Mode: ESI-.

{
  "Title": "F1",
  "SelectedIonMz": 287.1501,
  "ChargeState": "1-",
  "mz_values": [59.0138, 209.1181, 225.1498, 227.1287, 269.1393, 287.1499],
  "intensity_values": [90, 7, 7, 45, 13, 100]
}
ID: Composition C14H23O6-; not identified further. Collision energy 27.5.

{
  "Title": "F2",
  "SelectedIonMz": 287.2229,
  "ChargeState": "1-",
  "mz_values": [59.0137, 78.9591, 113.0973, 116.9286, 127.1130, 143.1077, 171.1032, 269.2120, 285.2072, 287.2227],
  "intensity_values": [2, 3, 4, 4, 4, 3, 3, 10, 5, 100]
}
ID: Composition C16H31O4-; not identified further. Class: Fatty Acyls. Collision energy 27.5.

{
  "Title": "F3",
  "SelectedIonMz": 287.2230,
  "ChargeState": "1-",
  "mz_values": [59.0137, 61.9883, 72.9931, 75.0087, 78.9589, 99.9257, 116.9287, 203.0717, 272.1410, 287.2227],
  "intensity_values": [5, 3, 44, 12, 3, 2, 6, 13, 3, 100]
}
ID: Composition C16H31O4-; not identified further. Class: Fatty Acyls. Collision energy 27.5.

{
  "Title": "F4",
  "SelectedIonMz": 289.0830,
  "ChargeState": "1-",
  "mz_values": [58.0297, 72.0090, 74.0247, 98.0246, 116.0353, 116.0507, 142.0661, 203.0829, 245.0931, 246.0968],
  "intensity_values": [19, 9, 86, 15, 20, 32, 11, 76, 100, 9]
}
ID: C14H13N2O5-; most likely C14H14N2O5 as [M-H]-. No structure assigned. Class: Carboxylic acids and derivatives. Collision energy 27.5.
Candidates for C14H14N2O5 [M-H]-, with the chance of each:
- Malonyltryptophan, O=C(O)CC(=O)NC(Cc1c[nH]c2ccccc12)C(=O)O: 16%
- other: 84%

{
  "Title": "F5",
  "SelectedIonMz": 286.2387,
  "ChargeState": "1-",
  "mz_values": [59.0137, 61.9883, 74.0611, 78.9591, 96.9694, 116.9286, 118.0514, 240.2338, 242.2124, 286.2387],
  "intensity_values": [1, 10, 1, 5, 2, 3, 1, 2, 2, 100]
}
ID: Composition C16H32NO3-; not identified further. Collision energy 27.5.

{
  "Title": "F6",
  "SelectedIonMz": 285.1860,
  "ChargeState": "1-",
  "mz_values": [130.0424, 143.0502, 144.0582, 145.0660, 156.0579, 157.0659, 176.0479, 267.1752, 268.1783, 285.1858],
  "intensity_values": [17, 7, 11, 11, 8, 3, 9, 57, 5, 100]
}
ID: C19H25O2-; most likely C19H26O2 as [M-H]-. No structure assigned. Collision energy 27.5.
Candidates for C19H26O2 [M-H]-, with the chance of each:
- CC(C)=CCCC(C)=CCc1cc(C=CCO)ccc1O (in silico): 10%
- other: 90%

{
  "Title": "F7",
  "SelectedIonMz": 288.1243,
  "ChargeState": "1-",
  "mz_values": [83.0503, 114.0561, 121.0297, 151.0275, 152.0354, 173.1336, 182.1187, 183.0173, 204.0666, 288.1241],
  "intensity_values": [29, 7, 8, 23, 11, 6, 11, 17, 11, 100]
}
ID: C16H18NO4-; most likely C16H19NO4 as [M-H]-. No structure assigned. Collision energy 27.5.
Candidates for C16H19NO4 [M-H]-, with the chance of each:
- CC(C=O)=CCCC(C)=CCc1cc([N+](=O)[O-])ccc1O (in silico): 21%
- other: 79%

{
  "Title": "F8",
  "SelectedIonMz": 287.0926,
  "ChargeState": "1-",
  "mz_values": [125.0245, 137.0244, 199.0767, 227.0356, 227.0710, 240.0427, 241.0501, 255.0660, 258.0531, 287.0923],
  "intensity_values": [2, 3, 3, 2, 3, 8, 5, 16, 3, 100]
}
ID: Composition C16H15O5-; not identified further. Collision energy 27.5.

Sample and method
Study organism: Zanthoxylum armatum
Acquired on: Q Exactive
Title: Reference metabolome of Zanthoxylum armatum, several tissues, redundant spectra removed
